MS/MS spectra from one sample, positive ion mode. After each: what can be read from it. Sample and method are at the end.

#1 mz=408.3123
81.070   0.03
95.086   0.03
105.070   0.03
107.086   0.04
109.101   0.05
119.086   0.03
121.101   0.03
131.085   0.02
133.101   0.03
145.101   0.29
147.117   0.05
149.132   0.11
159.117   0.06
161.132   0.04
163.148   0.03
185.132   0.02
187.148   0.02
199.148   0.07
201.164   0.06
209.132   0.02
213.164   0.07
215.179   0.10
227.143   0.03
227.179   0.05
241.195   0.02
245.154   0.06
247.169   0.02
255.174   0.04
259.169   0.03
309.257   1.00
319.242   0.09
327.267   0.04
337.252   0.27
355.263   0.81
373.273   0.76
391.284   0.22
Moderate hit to 12-Ketolithocholic acid, CC(CCC(=O)O)C1CCC2C3CCC4CC(O)CCC4(C)C3CC(=O)C12C; C24H38O4 as [M+NH4]+. The formula is firmer than the structure. (Lipids and lipid-like molecules > Steroids and steroid derivatives). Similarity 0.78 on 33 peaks. Elutes at 377 s.
Peaks: m/z 391.284 C24H39O4+ (NH3 lost); m/z 373.273 C24H37O3+ (H2O + NH3 lost); m/z 355.263 C24H35O2+ (2 H2O + NH3 lost); m/z 337.252 C24H33O+ (H9NO3 lost); m/z 309.257 C23H33+ (CH9NO4 lost); m/z 215.179 C16H23+; m/z 213.164 C16H21+; m/z 201.164 C15H21+; m/z 199.148 C15H19+; m/z 187.148 C14H19+; m/z 185.132 C14H17+; m/z 163.148 C12H19+; m/z 161.132 C12H17+; m/z 159.117 C12H15+; m/z 149.132 C11H17+; m/z 147.117 C11H15+; m/z 145.101 C11H13+; m/z 133.101 C10H13+; m/z 131.085 C10H11+; m/z 121.101 C9H13+; m/z 119.086 C9H11+; m/z 109.101 C8H13+; m/z 107.086 C8H11+; m/z 105.070 C8H9+; m/z 95.086 C7H11+; m/z 81.070 C6H9+

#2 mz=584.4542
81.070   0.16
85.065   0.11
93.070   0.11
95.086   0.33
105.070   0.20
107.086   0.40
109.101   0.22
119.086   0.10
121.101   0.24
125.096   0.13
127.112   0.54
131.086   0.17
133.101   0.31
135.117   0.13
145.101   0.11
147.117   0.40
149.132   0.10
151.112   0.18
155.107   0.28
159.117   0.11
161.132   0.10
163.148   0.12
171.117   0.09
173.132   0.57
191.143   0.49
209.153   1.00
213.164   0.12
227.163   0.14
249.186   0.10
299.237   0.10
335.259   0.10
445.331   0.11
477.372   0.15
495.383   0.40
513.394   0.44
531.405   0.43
Likely formula C33H58O7 ([M+NH4]+, ion C33H62NO7+). Elutes at 388 s.
Peaks: m/z 531.405 C33H55O5+ (2 H2O + NH3 lost); m/z 513.394 C33H53O4+ (H9NO3 lost); m/z 495.383 C33H51O3+ (H11NO4 lost); m/z 335.259 C21H35O3+; m/z 299.237 C21H31O+; m/z 249.186 C16H25O2+; m/z 213.164 C16H21+; m/z 209.153 C13H21O2+; m/z 191.143 C13H19O+; m/z 173.132 C13H17+; m/z 171.117 C13H15+; m/z 163.148 C12H19+; m/z 161.132 C12H17+; m/z 159.117 C12H15+; m/z 155.107 C9H15O2+; m/z 151.112 C10H15O+; m/z 149.132 C11H17+; m/z 147.117 C11H15+; m/z 145.101 C11H13+; m/z 135.117 C10H15+; m/z 133.101 C10H13+; m/z 131.086 C10H11+; m/z 127.112 C8H15O+; m/z 125.096 C8H13O+; m/z 121.101 C9H13+; m/z 119.086 C9H11+; m/z 109.101 C8H13+; m/z 107.086 C8H11+; m/z 105.070 C8H9+; m/z 95.086 C7H11+; m/z 93.070 C7H9+; m/z 85.065 C5H9O+; m/z 81.070 C6H9+

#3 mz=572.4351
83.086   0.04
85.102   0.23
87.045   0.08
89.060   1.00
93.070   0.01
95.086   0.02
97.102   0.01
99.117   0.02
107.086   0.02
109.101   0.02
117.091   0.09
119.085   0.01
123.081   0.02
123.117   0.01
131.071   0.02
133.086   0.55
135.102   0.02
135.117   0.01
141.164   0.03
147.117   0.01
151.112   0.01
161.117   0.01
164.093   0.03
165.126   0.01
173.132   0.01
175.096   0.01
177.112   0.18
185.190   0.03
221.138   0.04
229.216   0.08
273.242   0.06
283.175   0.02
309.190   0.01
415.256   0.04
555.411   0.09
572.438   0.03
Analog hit: Polidocanol | CCCCCCCCCCCCOCCOCCOCCOCCOCCOCCOCCOCCOCCO | [M+NH4]+ | delta -28.0313 | -C2H4. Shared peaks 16, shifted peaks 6. So [M+NH4]+ of C28H58O10. Reads as C2H4 fewer (chain two carbons shorter). The scaffold is a hypothesis. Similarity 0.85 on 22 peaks. Elutes at 396 s.
Peaks: m/z 572.438 precursor; m/z 555.411 C28H59O10+ (NH3 lost); m/z 309.190 C14H29O7+; m/z 283.175 C12H27O7+; m/z 273.242 C16H33O3+; m/z 229.216 C14H29O2+; m/z 221.138 C10H21O5+; m/z 185.190 C12H25O+; m/z 177.112 C8H17O4+; m/z 175.096 C8H15O4+; m/z 161.117 C8H17O3+; m/z 141.164 C10H21+; m/z 135.102 C6H15O3+; m/z 133.086 C6H13O3+; m/z 131.071 C6H11O3+; m/z 117.091 C6H13O2+; m/z 99.117 C7H15+; m/z 97.102 C7H13+; m/z 89.060 C4H9O2+; m/z 87.045 C4H7O2+; m/z 85.102 C6H13+; m/z 83.086 C6H11+

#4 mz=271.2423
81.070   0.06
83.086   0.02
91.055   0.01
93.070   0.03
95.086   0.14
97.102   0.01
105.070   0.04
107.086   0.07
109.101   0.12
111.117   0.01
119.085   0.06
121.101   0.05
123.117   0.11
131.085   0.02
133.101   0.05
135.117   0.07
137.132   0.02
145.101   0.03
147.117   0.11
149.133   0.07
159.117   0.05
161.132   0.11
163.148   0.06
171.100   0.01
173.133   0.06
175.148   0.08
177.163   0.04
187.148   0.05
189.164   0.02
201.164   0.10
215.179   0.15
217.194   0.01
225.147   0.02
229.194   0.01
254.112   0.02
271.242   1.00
Composition C20H31+; not identified further. Elutes at 398 s.
Peaks: m/z 271.242 precursor; m/z 217.194 C16H25+ (C4H6 lost); m/z 215.179 C16H23+ (C4H8 lost); m/z 201.164 C15H21+ (C5H10 lost); m/z 189.164 C14H21+ (C6H10 lost); m/z 187.148 C14H19+ (C6H12 lost); m/z 177.163 C13H21+ (C7H10 lost); m/z 175.148 C13H19+ (C7H12 lost); m/z 173.133 C13H17+ (C7H14 lost); m/z 163.148 C12H19+; m/z 161.132 C12H17+; m/z 159.117 C12H15+; m/z 149.133 C11H17+; m/z 147.117 C11H15+; m/z 145.101 C11H13+; m/z 137.132 C10H17+; m/z 135.117 C10H15+; m/z 133.101 C10H13+; m/z 131.085 C10H11+; m/z 123.117 C9H15+; m/z 121.101 C9H13+; m/z 119.085 C9H11+; m/z 111.117 C8H15+; m/z 109.101 C8H13+; m/z 107.086 C8H11+; m/z 105.070 C8H9+; m/z 97.102 C7H13+; m/z 95.086 C7H11+; m/z 93.070 C7H9+; m/z 91.055 C7H7+; m/z 83.086 C6H11+; m/z 81.070 C6H9+

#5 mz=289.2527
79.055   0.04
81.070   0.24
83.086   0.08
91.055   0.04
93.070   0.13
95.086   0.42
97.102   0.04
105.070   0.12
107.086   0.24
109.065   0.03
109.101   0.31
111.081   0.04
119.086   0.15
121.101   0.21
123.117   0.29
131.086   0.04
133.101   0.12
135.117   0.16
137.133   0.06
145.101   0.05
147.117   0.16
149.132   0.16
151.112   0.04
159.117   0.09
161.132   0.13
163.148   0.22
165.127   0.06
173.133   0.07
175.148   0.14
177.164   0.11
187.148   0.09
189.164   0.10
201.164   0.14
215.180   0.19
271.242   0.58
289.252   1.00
Composition C20H33O+; not identified further. Elutes at 398 s.
Peaks: m/z 289.252 precursor; m/z 271.242 C20H31+ (H2O lost); m/z 215.180 C16H23+ (C4H10O lost); m/z 201.164 C15H21+ (C5H12O lost); m/z 189.164 C14H21+; m/z 187.148 C14H19+; m/z 177.164 C13H21+; m/z 175.148 C13H19+; m/z 173.133 C13H17+; m/z 165.127 C11H17O+; m/z 163.148 C12H19+; m/z 161.132 C12H17+; m/z 159.117 C12H15+; m/z 151.112 C10H15O+; m/z 149.132 C11H17+; m/z 147.117 C11H15+; m/z 145.101 C11H13+; m/z 137.133 C10H17+; m/z 135.117 C10H15+; m/z 133.101 C10H13+; m/z 131.086 C10H11+; m/z 123.117 C9H15+; m/z 121.101 C9H13+; m/z 119.086 C9H11+; m/z 111.081 C7H11O+; m/z 109.101 C8H13+; m/z 109.065 C7H9O+; m/z 107.086 C8H11+; m/z 105.070 C8H9+; m/z 97.102 C7H13+; m/z 95.086 C7H11+; m/z 93.070 C7H9+; m/z 91.055 C7H7+; m/z 83.086 C6H11+; m/z 81.070 C6H9+; m/z 79.055 C6H7+

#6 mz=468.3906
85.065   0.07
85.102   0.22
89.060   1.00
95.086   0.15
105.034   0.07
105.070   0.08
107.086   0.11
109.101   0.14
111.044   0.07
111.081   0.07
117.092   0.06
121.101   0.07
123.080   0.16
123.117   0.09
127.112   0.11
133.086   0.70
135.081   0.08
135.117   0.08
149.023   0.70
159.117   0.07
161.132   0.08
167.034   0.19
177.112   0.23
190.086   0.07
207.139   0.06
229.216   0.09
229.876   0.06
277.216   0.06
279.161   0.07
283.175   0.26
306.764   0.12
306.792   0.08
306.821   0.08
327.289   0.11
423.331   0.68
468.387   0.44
Likely formula C24H50O7 ([M+NH4]+, ion C24H54NO7+). Elutes at 402 s.
Ranked candidates for C24H50O7 [M+NH4]+: Hexaethylene glycol monododecyl ether, CCCCCCCCCCCCOCCOCCOCCOCCOCCOCCO: 35%; CCCCCCCCCCOCCOCCOCCOCCOCCOCCOCC: 15%; something else: 50%
Peaks: m/z 468.387 precursor; m/z 423.331 C22H47O7+ (C2H7N lost); m/z 283.175 C12H27O7+; m/z 229.216 C14H29O2+; m/z 207.139 C13H19O2+; m/z 161.132 C12H17+; m/z 159.117 C12H15+; m/z 135.117 C10H15+; m/z 135.081 C9H11O+; m/z 127.112 C8H15O+; m/z 123.117 C9H15+; m/z 123.080 C8H11O+; m/z 121.101 C9H13+; m/z 117.092 C6H13O2+; m/z 111.081 C7H11O+; m/z 111.044 C6H7O2+; m/z 109.101 C8H13+; m/z 107.086 C8H11+; m/z 105.070 C8H9+; m/z 105.034 C7H5O+; m/z 95.086 C7H11+; m/z 85.102 C6H13+; m/z 85.065 C5H9O+

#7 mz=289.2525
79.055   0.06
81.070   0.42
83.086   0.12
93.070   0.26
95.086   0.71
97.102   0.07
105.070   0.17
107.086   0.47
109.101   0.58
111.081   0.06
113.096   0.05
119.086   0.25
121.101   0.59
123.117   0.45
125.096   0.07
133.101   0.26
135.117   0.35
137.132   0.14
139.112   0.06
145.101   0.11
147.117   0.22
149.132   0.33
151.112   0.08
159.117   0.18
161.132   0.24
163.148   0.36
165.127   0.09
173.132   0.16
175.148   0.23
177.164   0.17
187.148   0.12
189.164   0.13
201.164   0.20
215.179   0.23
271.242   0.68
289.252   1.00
Composition C20H33O+; not identified further. Elutes at 404 s.
Peaks: m/z 289.252 precursor; m/z 271.242 C20H31+ (H2O lost); m/z 215.179 C16H23+ (C4H10O lost); m/z 201.164 C15H21+ (C5H12O lost); m/z 189.164 C14H21+; m/z 187.148 C14H19+; m/z 177.164 C13H21+; m/z 175.148 C13H19+; m/z 173.132 C13H17+; m/z 165.127 C11H17O+; m/z 163.148 C12H19+; m/z 161.132 C12H17+; m/z 159.117 C12H15+; m/z 151.112 C10H15O+; m/z 149.132 C11H17+; m/z 147.117 C11H15+; m/z 145.101 C11H13+; m/z 139.112 C9H15O+; m/z 137.132 C10H17+; m/z 135.117 C10H15+; m/z 133.101 C10H13+; m/z 125.096 C8H13O+; m/z 123.117 C9H15+; m/z 121.101 C9H13+; m/z 119.086 C9H11+; m/z 113.096 C7H13O+; m/z 111.081 C7H11O+; m/z 109.101 C8H13+; m/z 107.086 C8H11+; m/z 105.070 C8H9+; m/z 97.102 C7H13+; m/z 95.086 C7H11+; m/z 93.070 C7H9+; m/z 83.086 C6H11+; m/z 81.070 C6H9+; m/z 79.055 C6H7+

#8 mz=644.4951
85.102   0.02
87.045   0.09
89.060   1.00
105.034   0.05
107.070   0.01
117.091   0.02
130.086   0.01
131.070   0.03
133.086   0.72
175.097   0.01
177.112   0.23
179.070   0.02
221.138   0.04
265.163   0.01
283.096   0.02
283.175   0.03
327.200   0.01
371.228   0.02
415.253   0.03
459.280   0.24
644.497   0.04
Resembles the [M+NH4]+ spectrum of Polidocanol (CCCCCCCCCCCCOCCOCCOCCOCCOCCOCCOCCOCCOCCO, m/z 600.4681); the precursor differs by +C2H4O. 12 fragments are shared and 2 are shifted. That gives C32H66O11 ([M+NH4]+). Treat the relationship as a lead only. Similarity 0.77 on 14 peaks. Elutes at 405 s.
Peaks: m/z 644.497 precursor; m/z 459.280 C20H43O11+; m/z 415.253 C18H39O10+; m/z 371.228 C16H35O9+; m/z 283.175 C12H27O7+; m/z 221.138 C10H21O5+; m/z 177.112 C8H17O4+; m/z 175.097 C8H15O4+; m/z 133.086 C6H13O3+; m/z 131.070 C6H11O3+; m/z 117.091 C6H13O2+; m/z 107.070 C4H11O3+; m/z 89.060 C4H9O2+; m/z 87.045 C4H7O2+; m/z 85.102 C6H13+

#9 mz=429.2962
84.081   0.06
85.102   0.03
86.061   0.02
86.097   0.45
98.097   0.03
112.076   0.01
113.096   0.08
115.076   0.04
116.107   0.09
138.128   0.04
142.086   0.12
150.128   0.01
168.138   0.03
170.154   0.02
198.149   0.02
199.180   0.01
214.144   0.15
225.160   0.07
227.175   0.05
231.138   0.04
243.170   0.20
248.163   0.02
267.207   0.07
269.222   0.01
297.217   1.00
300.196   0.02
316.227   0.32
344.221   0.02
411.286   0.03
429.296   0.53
Likely formula C22H40N2O6 ([M+H]+, ion C22H41N2O6+). Elutes at 405 s.
Peaks: m/z 429.296 precursor; m/z 316.227 C20H30NO2+; m/z 297.217 C16H29N2O3+; m/z 267.207 C15H27N2O2+; m/z 243.170 C12H23N2O3+; m/z 227.175 C12H23N2O2+; m/z 225.160 C12H21N2O2+; m/z 214.144 C11H20NO3+; m/z 142.086 C7H12NO2+; m/z 138.128 C9H16N+; m/z 116.107 C6H14NO+; m/z 113.096 C7H13O+; m/z 86.097 C5H12N+; m/z 84.081 C5H10N+

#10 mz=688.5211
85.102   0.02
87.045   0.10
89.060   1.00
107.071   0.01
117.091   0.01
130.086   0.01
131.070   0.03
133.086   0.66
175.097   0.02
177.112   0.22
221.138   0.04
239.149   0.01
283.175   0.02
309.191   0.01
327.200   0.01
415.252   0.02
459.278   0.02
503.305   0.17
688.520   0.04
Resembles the [M+NH4]+ spectrum of Polidocanol (CCCCCCCCCCCCOCCOCCOCCOCCOCCOCCOCCOCCOCCO, m/z 600.4681); the precursor differs by +C4H8O2. (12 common, 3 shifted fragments) That gives C34H70O12 ([M+NH4]+). The link is tentative. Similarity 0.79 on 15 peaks. Elutes at 406 s.
Peaks: m/z 688.520 precursor; m/z 503.305 C22H47O12+; m/z 327.200 C14H31O8+; m/z 309.191 C14H29O7+; m/z 283.175 C12H27O7+; m/z 239.149 C10H23O6+; m/z 221.138 C10H21O5+; m/z 177.112 C8H17O4+; m/z 175.097 C8H15O4+; m/z 133.086 C6H13O3+; m/z 131.070 C6H11O3+; m/z 117.091 C6H13O2+; m/z 107.071 C4H11O3+; m/z 89.060 C4H9O2+; m/z 87.045 C4H7O2+; m/z 85.102 C6H13+

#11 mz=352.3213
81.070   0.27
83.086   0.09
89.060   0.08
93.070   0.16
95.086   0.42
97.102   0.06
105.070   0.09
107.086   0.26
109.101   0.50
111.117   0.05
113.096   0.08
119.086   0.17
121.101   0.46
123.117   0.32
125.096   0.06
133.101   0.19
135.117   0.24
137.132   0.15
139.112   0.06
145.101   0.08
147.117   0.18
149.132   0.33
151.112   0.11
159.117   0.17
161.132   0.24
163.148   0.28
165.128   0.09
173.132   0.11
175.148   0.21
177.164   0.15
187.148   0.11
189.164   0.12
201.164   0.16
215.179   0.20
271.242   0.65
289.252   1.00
Likely formula C22H38O2 ([M+NH4]+, ion C22H42NO2+). Elutes at 406 s.
Peaks: m/z 289.252 C20H33O+ (C2H9NO lost); m/z 271.242 C20H31+ (C2H11NO2 lost); m/z 189.164 C14H21+; m/z 187.148 C14H19+; m/z 177.164 C13H21+; m/z 175.148 C13H19+; m/z 173.132 C13H17+; m/z 165.128 C11H17O+; m/z 163.148 C12H19+; m/z 161.132 C12H17+; m/z 159.117 C12H15+; m/z 151.112 C10H15O+; m/z 149.132 C11H17+; m/z 147.117 C11H15+; m/z 145.101 C11H13+; m/z 139.112 C9H15O+; m/z 137.132 C10H17+; m/z 135.117 C10H15+; m/z 133.101 C10H13+; m/z 125.096 C8H13O+; m/z 123.117 C9H15+; m/z 121.101 C9H13+; m/z 119.086 C9H11+; m/z 113.096 C7H13O+; m/z 111.117 C8H15+; m/z 109.101 C8H13+; m/z 107.086 C8H11+; m/z 105.070 C8H9+; m/z 97.102 C7H13+; m/z 95.086 C7H11+; m/z 93.070 C7H9+; m/z 83.086 C6H11+; m/z 81.070 C6H9+

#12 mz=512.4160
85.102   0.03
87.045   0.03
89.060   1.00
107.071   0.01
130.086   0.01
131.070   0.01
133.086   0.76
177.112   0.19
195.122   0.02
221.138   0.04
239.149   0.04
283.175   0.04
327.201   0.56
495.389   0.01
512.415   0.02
Likely formula C26H54O8 ([M+NH4]+, ion C26H58NO8+). Likely class: Organooxygen compounds. Elutes at 408 s.
Ranked candidates for C26H54O8 [M+NH4]+: Dodecylheptaglycol, CCCCCCCCCCCCOCCOCCOCCOCCOCCOCCOCCO: 30%; CCCCCCCCCCC(C)OCCOCCOCCOCCOCCOCCOCCO (in silico): 5%; something else: 65%
Peaks: m/z 512.415 precursor; m/z 327.201 C14H31O8+; m/z 283.175 C12H27O7+; m/z 239.149 C10H23O6+; m/z 177.112 C8H17O4+; m/z 133.086 C6H13O3+; m/z 89.060 C4H9O2+

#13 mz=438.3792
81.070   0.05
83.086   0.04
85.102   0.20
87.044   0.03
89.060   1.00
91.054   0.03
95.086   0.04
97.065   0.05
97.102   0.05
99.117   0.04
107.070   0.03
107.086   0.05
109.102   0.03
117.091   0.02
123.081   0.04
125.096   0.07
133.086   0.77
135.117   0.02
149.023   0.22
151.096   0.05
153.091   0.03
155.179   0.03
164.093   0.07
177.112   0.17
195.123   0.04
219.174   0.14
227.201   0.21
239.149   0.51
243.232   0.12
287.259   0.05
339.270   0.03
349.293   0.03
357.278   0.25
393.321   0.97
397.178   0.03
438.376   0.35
Likely formula C23H48O6 ([M+NH4]+, ion C23H52NO6+). Likely class: Organooxygen compounds. Elutes at 410 s.
Ranked candidates for C23H48O6 [M+NH4]+: 2-[2-[2-[2-(2-tridecoxyethoxy)ethoxy]ethoxy]ethoxy]ethanol, CCCCCCCCCCCCCOCCOCCOCCOCCOCCO: 44%; something else: 56%
Peaks: m/z 438.376 precursor; m/z 393.321 C21H45O6+ (C2H7N lost); m/z 239.149 C10H23O6+; m/z 227.201 C14H27O2+; m/z 219.174 C15H23O+; m/z 195.123 C8H19O5+; m/z 151.096 C6H15O4+; m/z 125.096 C8H13O+; m/z 123.081 C8H11O+; m/z 107.086 C8H11+; m/z 99.117 C7H15+; m/z 97.102 C7H13+; m/z 97.065 C6H9O+; m/z 95.086 C7H11+; m/z 85.102 C6H13+; m/z 81.070 C6H9+

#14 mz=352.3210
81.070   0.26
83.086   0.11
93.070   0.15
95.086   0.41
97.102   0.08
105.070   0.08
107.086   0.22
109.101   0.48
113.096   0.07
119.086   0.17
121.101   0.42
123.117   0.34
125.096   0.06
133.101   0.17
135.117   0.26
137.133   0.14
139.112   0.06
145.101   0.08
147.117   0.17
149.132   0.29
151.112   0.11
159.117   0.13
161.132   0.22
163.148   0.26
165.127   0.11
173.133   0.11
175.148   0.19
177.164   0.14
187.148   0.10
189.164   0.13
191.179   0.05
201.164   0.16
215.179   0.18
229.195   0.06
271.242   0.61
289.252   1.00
Likely formula C22H38O2 ([M+NH4]+, ion C22H42NO2+). Elutes at 412 s.
Peaks: m/z 289.252 C20H33O+ (C2H9NO lost); m/z 271.242 C20H31+ (C2H11NO2 lost); m/z 191.179 C14H23+; m/z 189.164 C14H21+; m/z 187.148 C14H19+; m/z 177.164 C13H21+; m/z 175.148 C13H19+; m/z 173.133 C13H17+; m/z 165.127 C11H17O+; m/z 163.148 C12H19+; m/z 161.132 C12H17+; m/z 159.117 C12H15+; m/z 151.112 C10H15O+; m/z 149.132 C11H17+; m/z 147.117 C11H15+; m/z 145.101 C11H13+; m/z 139.112 C9H15O+; m/z 137.133 C10H17+; m/z 135.117 C10H15+; m/z 133.101 C10H13+; m/z 125.096 C8H13O+; m/z 123.117 C9H15+; m/z 121.101 C9H13+; m/z 119.086 C9H11+; m/z 113.096 C7H13O+; m/z 109.101 C8H13+; m/z 107.086 C8H11+; m/z 105.070 C8H9+; m/z 97.102 C7H13+; m/z 95.086 C7H11+; m/z 93.070 C7H9+; m/z 83.086 C6H11+; m/z 81.070 C6H9+

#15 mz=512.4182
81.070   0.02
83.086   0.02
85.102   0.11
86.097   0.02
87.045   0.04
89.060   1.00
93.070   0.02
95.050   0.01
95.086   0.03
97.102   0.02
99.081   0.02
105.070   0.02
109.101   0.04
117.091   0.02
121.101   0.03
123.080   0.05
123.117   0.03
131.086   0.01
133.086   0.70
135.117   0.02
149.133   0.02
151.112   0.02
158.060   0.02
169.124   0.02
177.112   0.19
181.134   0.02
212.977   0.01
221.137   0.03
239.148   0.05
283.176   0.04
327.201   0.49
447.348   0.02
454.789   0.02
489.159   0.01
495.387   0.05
Likely formula C26H54O8 ([M+NH4]+, ion C26H58NO8+). Likely class: Organooxygen compounds. Elutes at 413 s.
Ranked candidates for C26H54O8 [M+NH4]+: Dodecylheptaglycol, CCCCCCCCCCCCOCCOCCOCCOCCOCCOCCOCCO: 30%; CCCCCCCCCCC(C)OCCOCCOCCOCCOCCOCCOCCO (in silico): 5%; something else: 65%
Peaks: m/z 495.387 C26H55O8+ (NH3 lost); m/z 327.201 C14H31O8+; m/z 239.148 C10H23O6+; m/z 177.112 C8H17O4+; m/z 133.086 C6H13O3+; m/z 123.080 C8H11O+; m/z 89.060 C4H9O2+; m/z 85.102 C6H13+

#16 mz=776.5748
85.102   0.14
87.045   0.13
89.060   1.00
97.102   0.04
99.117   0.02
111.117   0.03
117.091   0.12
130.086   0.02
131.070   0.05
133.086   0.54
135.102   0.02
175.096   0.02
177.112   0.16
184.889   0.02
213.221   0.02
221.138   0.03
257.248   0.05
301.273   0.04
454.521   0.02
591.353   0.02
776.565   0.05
Likely formula C38H78O14 ([M+NH4]+, ion C38H82NO14+). Likely class: Organooxygen compounds. Elutes at 413 s.
Ranked candidates for C38H78O14 [M+NH4]+: CCCCCCCCCCCCOCCOCCOCCOCCOCCOCCOCCOCCOCCOCCOCCOCCOCCO: 30%; something else: 70%
Peaks: m/z 776.565 precursor; m/z 257.248 C16H33O2+; m/z 177.112 C8H17O4+; m/z 133.086 C6H13O3+; m/z 131.070 C6H11O3+; m/z 117.091 C6H13O2+; m/z 89.060 C4H9O2+; m/z 87.045 C4H7O2+; m/z 85.102 C6H13+

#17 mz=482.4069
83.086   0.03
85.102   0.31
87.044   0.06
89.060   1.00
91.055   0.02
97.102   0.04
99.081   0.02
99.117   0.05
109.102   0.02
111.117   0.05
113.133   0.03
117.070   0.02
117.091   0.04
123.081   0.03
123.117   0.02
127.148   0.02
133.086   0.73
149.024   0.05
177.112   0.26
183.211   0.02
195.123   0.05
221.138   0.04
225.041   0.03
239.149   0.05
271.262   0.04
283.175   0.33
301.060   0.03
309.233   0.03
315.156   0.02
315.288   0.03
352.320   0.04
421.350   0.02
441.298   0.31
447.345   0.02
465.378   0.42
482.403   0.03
Likely formula C25H52O7 ([M+NH4]+, ion C25H56NO7+). Likely class: Organooxygen compounds. Elutes at 418 s.
Ranked candidates for C25H52O7 [M+NH4]+: CCCCCCCCCCCCCOCCOCCOCCOCCOCCOCCO: 30%; CC(C)CCCCCCCCCCOCCOCCOCCOCCOCCOCCO: 9%; something else: 61%
Peaks: m/z 482.403 precursor; m/z 465.378 C25H53O7+ (NH3 lost); m/z 352.320 C22H42NO2+; m/z 283.175 C12H27O7+; m/z 239.149 C10H23O6+; m/z 195.123 C8H19O5+; m/z 111.117 C8H15+; m/z 99.117 C7H15+; m/z 87.044 C4H7O2+; m/z 85.102 C6H13+

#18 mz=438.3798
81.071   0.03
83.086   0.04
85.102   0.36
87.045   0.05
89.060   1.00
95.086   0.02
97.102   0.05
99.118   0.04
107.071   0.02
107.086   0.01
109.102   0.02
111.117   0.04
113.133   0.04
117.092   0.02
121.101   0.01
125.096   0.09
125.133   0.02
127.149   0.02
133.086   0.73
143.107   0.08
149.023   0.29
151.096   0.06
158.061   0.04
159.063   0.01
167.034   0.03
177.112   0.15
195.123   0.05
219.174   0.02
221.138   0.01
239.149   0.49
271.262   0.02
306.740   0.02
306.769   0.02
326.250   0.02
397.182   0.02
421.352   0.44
Likely formula C23H48O6 ([M+NH4]+, ion C23H52NO6+). Likely class: Organooxygen compounds. Elutes at 419 s.
Ranked candidates for C23H48O6 [M+NH4]+: 2-[2-[2-[2-(2-tridecoxyethoxy)ethoxy]ethoxy]ethoxy]ethanol, CCCCCCCCCCCCCOCCOCCOCCOCCOCCO: 30%; something else: 70%
Peaks: m/z 421.352 C23H49O6+ (NH3 lost); m/z 239.149 C10H23O6+; m/z 195.123 C8H19O5+; m/z 151.096 C6H15O4+; m/z 143.107 C8H15O2+; m/z 125.096 C8H13O+; m/z 111.117 C8H15+; m/z 99.118 C7H15+; m/z 97.102 C7H13+; m/z 87.045 C4H7O2+; m/z 85.102 C6H13+

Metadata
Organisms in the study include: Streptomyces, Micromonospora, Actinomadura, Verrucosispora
MS platform: Q Exactive
Study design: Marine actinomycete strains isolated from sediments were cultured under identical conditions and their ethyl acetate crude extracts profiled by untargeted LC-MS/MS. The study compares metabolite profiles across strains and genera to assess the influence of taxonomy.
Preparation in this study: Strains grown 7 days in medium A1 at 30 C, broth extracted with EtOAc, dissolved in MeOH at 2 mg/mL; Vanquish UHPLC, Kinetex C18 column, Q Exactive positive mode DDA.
Material: bacterial culture crude extract
Medium: medium A1
Strain: PTE-039
Method: Q Exactive, C18, positive mode
Time: 7 days
Extract: ethyl acetate
Dataset: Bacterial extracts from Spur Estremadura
